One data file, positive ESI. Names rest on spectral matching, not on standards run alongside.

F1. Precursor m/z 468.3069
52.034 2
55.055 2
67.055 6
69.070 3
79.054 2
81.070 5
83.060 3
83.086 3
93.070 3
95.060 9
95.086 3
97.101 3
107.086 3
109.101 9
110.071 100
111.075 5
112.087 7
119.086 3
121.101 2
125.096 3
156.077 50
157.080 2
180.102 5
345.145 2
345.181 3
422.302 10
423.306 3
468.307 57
C24H42N3O6+; most likely C24H41N3O6 as [M+H]+. No structure assigned. Retention 197 s.
Fragment ions: m/z 468.307 C24H42N3O6+ precursor; m/z 422.302 C23H40N3O4+; m/z 180.102 C10H14NO2+; m/z 156.077 C6H10N3O2+; m/z 112.087 C5H10N3+; m/z 110.071 C5H8N3+; m/z 109.101 C8H13+; m/z 95.060 C5H7N2+; m/z 81.070 C6H9+; m/z 67.055 C5H7+

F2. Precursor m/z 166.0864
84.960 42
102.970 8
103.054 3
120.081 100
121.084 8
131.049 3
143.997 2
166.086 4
Composition C9H12NO2+; not identified further. May be an in-source fragment. Retention 200 s.
Fragment ions: m/z 166.086 C9H12NO2+ precursor; m/z 120.081 C8H10N+

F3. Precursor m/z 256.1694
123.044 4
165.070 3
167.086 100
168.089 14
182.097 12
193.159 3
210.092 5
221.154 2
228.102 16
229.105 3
Composition C17H22NO+; not identified further. Class: Benzene and substituted derivatives. Retention 203 s.
Fragment ions: m/z 182.097 C13H12N+; m/z 167.086 C13H11+

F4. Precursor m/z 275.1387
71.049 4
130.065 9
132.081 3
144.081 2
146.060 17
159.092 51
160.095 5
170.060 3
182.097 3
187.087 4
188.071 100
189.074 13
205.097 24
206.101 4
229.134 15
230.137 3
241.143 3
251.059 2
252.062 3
C15H19N2O3+; most likely C15H18N2O3 as [M+H]+. No structure assigned. Class: Carboxylic acids and derivatives. Retention 204 s.
Ranked candidates for C15H18N2O3 [M+H]+: 7% 3-(1H-indol-3-yl)-2-(2-methylpropanamido)propanoic acid, CC(C)C(=O)NC(Cc1c[nH]c2ccccc12)C(=O)O; 5% C4:0 N-Acyl Tryptophan, CCCC(=O)NC(Cc1c[nH]c2ccccc12)C(=O)O (in silico); 88% something else
Fragment ions: m/z 229.134 C14H17N2O+; m/z 205.097 C11H13N2O2+; m/z 188.071 C11H10NO2+; m/z 187.087 C11H11N2O+; m/z 159.092 C10H11N2+; m/z 146.060 C9H8NO+; m/z 130.065 C9H8N+

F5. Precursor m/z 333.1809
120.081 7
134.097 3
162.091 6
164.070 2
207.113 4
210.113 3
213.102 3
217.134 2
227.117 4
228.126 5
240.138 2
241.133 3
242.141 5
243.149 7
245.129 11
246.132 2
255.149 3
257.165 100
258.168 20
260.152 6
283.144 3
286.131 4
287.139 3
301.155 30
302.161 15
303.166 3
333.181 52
C18H25N2O4+; most likely C18H24N2O4 as [M+H]+. No structure assigned. Retention 208 s.
Fragment ions: m/z 333.181 C18H25N2O4+ precursor; m/z 301.155 C17H21N2O3+; m/z 257.165 C16H21N2O+; m/z 245.129 C14H17N2O2+; m/z 243.149 C15H19N2O+; m/z 162.091 C10H12NO+; m/z 120.081 C8H10N+

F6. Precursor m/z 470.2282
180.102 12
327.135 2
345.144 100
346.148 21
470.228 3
No annotation. Retention 211 s.

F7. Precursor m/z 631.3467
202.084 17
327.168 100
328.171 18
No confident match or formula. Retention 212 s.

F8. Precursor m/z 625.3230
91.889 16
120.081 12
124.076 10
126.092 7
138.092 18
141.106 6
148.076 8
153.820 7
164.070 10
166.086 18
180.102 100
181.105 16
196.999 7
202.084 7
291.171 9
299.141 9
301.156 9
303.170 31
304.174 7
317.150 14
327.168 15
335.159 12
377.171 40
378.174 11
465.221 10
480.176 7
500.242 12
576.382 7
C33H45N4O8+; most likely C33H44N4O8 as [M+H]+. No structure assigned. Class: Tetrapyrroles and derivatives. Retention 214 s.
Fragment ions: m/z 500.242 C28H36O8+•; m/z 480.176 C25H26N3O7+; m/z 377.171 C19H25N2O6+; m/z 335.159 C17H23N2O5+; m/z 317.150 C17H21N2O4+; m/z 303.170 C17H23N2O3+; m/z 301.156 C17H21N2O3+; m/z 291.171 C16H23N2O3+; m/z 180.102 C10H14NO2+; m/z 166.086 C9H12NO2+; m/z 164.070 C9H10NO2+; m/z 148.076 C9H10NO+; m/z 138.092 C8H12NO+; m/z 126.092 C7H12NO+; m/z 124.076 C7H10NO+; m/z 120.081 C8H10N+

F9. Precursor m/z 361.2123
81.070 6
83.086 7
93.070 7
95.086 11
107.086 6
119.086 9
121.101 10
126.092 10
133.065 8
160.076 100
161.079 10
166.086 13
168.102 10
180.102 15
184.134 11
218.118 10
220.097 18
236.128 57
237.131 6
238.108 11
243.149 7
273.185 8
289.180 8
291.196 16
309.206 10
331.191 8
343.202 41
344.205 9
C20H29N2O4+; most likely C20H28N2O4 as [M+H]+. No structure assigned. Retention 214 s.
Fragment ions: m/z 343.202 C20H27N2O3+; m/z 291.196 C18H27O3+; m/z 289.180 C18H25O3+; m/z 273.185 C18H25O2+; m/z 243.149 C15H19N2O+; m/z 238.108 C12H16NO4+; m/z 236.128 C13H18NO3+; m/z 220.097 C12H14NO3+; m/z 218.118 C13H16NO2+; m/z 184.134 C10H18NO2+; m/z 180.102 C10H14NO2+; m/z 168.102 C9H14NO2+; m/z 166.086 C9H12NO2+; m/z 160.076 C10H10NO+; m/z 133.065 C9H9O+; m/z 126.092 C7H12NO+; m/z 121.101 C9H13+; m/z 119.086 C9H11+; m/z 107.086 C8H11+; m/z 95.086 C7H11+; m/z 93.070 C7H9+; m/z 83.086 C6H11+; m/z 81.070 C6H9+

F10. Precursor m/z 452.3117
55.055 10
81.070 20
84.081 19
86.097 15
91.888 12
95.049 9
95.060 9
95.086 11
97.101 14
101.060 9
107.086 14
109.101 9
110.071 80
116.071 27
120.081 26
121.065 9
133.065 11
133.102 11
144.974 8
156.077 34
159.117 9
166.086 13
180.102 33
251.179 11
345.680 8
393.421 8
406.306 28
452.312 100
Ion formula probably C24H42N3O5+. Retention 215 s.
Fragment ions: m/z 452.312 C24H42N3O5+ precursor; m/z 406.306 C23H40N3O3+; m/z 180.102 C10H14NO2+; m/z 166.086 C9H12NO2+; m/z 159.117 C12H15+; m/z 156.077 C6H10N3O2+; m/z 133.102 C10H13+; m/z 133.065 C9H9O+; m/z 121.065 C8H9O+; m/z 120.081 C8H10N+; m/z 116.071 C5H10NO2+; m/z 110.071 C5H8N3+; m/z 109.101 C8H13+; m/z 107.086 C8H11+; m/z 101.060 C5H9O2+; m/z 97.101 C7H13+; m/z 95.086 C7H11+; m/z 95.060 C5H7N2+; m/z 95.049 C6H7O+; m/z 86.097 C5H12N+; m/z 84.081 C5H10N+; m/z 81.070 C6H9+; m/z 55.055 C4H7+

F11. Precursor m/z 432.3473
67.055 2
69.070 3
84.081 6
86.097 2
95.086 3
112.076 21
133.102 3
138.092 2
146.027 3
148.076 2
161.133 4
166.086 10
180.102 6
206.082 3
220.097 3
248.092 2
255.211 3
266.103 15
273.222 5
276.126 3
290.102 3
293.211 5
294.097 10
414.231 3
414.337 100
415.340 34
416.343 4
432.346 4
C27H46NO3+; most likely C27H45NO3 as [M+H]+. No structure assigned. Class: Steroids and steroid derivatives. Retention 218 s.
Fragment ions: m/z 432.346 C27H46NO3+ precursor; m/z 414.337 C27H44NO2+; m/z 293.211 C18H29O3+; m/z 273.222 C19H29O+; m/z 180.102 C10H14NO2+; m/z 166.086 C9H12NO2+; m/z 112.076 C6H10NO+; m/z 84.081 C5H10N+

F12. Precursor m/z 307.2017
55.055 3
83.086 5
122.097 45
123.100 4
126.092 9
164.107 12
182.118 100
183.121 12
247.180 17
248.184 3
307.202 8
Ion formula probably C17H27N2O3+. Retention 219 s.
Fragment ions: m/z 307.202 C17H27N2O3+ precursor; m/z 247.180 C15H23N2O+; m/z 182.118 C10H16NO2+; m/z 164.107 C10H14NO+; m/z 126.092 C7H12NO+; m/z 122.097 C8H12N+; m/z 83.086 C6H11+

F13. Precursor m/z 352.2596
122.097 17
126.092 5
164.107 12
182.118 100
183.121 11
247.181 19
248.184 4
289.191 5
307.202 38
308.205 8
Ion formula probably C19H34N3O3+. Retention 220 s.
Fragment ions: m/z 307.202 C17H27N2O3+; m/z 289.191 C17H25N2O2+; m/z 247.181 C15H23N2O+; m/z 182.118 C10H16NO2+; m/z 164.107 C10H14NO+; m/z 126.092 C7H12NO+; m/z 122.097 C8H12N+

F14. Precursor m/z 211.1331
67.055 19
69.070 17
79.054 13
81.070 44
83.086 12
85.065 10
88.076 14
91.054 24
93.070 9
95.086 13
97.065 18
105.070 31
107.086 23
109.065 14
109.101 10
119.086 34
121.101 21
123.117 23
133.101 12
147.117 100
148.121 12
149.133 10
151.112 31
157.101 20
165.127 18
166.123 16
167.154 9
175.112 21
Composition C12H19O3+; not identified further. Retention 221 s.
Fragment ions: m/z 175.112 C12H15O+; m/z 165.127 C11H17O+; m/z 157.101 C12H13+; m/z 151.112 C10H15O+; m/z 149.133 C11H17+; m/z 147.117 C11H15+; m/z 133.101 C10H13+; m/z 123.117 C9H15+; m/z 121.101 C9H13+; m/z 119.086 C9H11+; m/z 109.101 C8H13+; m/z 109.065 C7H9O+; m/z 107.086 C8H11+; m/z 105.070 C8H9+; m/z 97.065 C6H9O+; m/z 95.086 C7H11+; m/z 93.070 C7H9+; m/z 91.054 C7H7+; m/z 85.065 C5H9O+; m/z 83.086 C6H11+; m/z 81.070 C6H9+; m/z 79.054 C6H7+; m/z 69.070 C5H9+; m/z 67.055 C5H7+

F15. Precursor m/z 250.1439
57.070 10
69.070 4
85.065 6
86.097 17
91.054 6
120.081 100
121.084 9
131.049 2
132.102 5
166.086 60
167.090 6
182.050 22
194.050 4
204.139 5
C14H19NO3, seen as [M+H]+. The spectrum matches 2-pentanamido-3-phenylpropanoic acid, c1ccccc1CC(NC(=O)CCCC)C(=O)O (MSI level 2). Stereochemistry is not determined. Retention 223 s.
Fragment ions: m/z 204.139 C13H18NO+; m/z 166.086 C9H12NO2+ (*NC(Cc1ccccc1)C(=O)O); m/z 132.102 C6H14NO2+; m/z 131.049 C9H7O+; m/z 120.081 C8H10N+ phenylalanine immonium; m/z 91.054 C7H7+ benzyl/tropylium; m/z 86.097 C5H12N+; m/z 85.065 C5H9O+ (*C(=O)CCCC); m/z 57.070 C4H9+ (*CCCC)

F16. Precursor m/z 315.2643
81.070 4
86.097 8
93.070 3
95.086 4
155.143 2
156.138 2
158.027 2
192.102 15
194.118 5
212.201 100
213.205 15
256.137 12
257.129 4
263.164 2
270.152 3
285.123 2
Composition C17H35N2O3+; not identified further. Retention 224 s.
Ranked candidates for C17H35N2O3 [M+H]+: 55% carboxymethyl-[3-(decanoylamino)propyl]-dimethylazanium, CCCCCCCCCC(=O)NCCC[N+](C)(C)CC(=O)O; 45% something else
Fragment ions: m/z 212.201 C13H26NO+; m/z 95.086 C7H11+; m/z 86.097 C5H12N+

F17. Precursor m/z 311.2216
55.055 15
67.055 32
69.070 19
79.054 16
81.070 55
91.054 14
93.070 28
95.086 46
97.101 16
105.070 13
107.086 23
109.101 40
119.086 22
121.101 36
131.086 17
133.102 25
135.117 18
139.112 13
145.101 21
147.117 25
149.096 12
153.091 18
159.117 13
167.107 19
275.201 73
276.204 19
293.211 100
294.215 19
Composition C18H31O4+; not identified further. Class: Fatty Acyls. Retention 225 s.
Fragment ions: m/z 293.211 C18H29O3+; m/z 275.201 C18H27O2+; m/z 167.107 C10H15O2+; m/z 159.117 C12H15+; m/z 153.091 C9H13O2+; m/z 149.096 C10H13O+; m/z 147.117 C11H15+; m/z 145.101 C11H13+; m/z 139.112 C9H15O+; m/z 135.117 C10H15+; m/z 133.102 C10H13+; m/z 131.086 C10H11+; m/z 121.101 C9H13+; m/z 119.086 C9H11+; m/z 109.101 C8H13+; m/z 107.086 C8H11+; m/z 105.070 C8H9+; m/z 97.101 C7H13+; m/z 95.086 C7H11+; m/z 93.070 C7H9+; m/z 91.054 C7H7+; m/z 81.070 C6H9+; m/z 79.054 C6H7+; m/z 69.070 C5H9+; m/z 67.055 C5H7+; m/z 55.055 C4H7+

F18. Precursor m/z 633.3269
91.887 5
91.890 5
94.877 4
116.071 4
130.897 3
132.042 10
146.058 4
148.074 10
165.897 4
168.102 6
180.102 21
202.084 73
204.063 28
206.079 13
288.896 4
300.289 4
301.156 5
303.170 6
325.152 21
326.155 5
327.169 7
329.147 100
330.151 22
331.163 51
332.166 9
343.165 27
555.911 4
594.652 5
No confident match or formula. Retention 226 s.

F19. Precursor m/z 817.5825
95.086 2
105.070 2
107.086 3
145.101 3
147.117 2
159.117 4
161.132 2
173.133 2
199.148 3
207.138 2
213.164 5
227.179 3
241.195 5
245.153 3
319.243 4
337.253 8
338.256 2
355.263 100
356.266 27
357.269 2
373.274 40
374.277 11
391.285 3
Composition C48H81O10+; not identified further. Class: Steroids and steroid derivatives. Retention 226 s.
Ranked candidates for C24H40O5 [2M+H]+: 30% cholic acid, CC(CCC(=O)O)C1CCC2C3C(O)CC4CC(O)CCC4(C)C3CC(O)C12C; 70% something else
Fragment ions: m/z 373.274 C24H37O3+; m/z 355.263 C24H35O2+; m/z 337.253 C24H33O+; m/z 319.243 C24H31+; m/z 241.195 C18H25+; m/z 213.164 C16H21+

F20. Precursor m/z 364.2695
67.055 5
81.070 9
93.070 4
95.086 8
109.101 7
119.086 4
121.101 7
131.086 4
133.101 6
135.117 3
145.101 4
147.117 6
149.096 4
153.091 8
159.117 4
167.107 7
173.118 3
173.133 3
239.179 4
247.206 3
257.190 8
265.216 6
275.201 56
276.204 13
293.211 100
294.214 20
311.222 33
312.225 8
C18H38NO6+; most likely C18H34O6 as [M+NH4]+. No structure assigned. Class: Fatty Acyls. Retention 227 s.
Ranked candidates for C18H34O6 [M+NH4]+: 46% Phloionic acid, O=C(O)CCCCCCCC(O)C(O)CCCCCCCC(=O)O; 54% something else
Fragment ions: m/z 311.222 C18H31O4+; m/z 293.211 C18H29O3+; m/z 275.201 C18H27O2+; m/z 265.216 C17H29O2+; m/z 167.107 C10H15O2+; m/z 159.117 C12H15+; m/z 153.091 C9H13O2+; m/z 149.096 C10H13O+; m/z 147.117 C11H15+; m/z 133.101 C10H13+; m/z 121.101 C9H13+; m/z 109.101 C8H13+; m/z 95.086 C7H11+; m/z 93.070 C7H9+; m/z 81.070 C6H9+; m/z 67.055 C5H7+
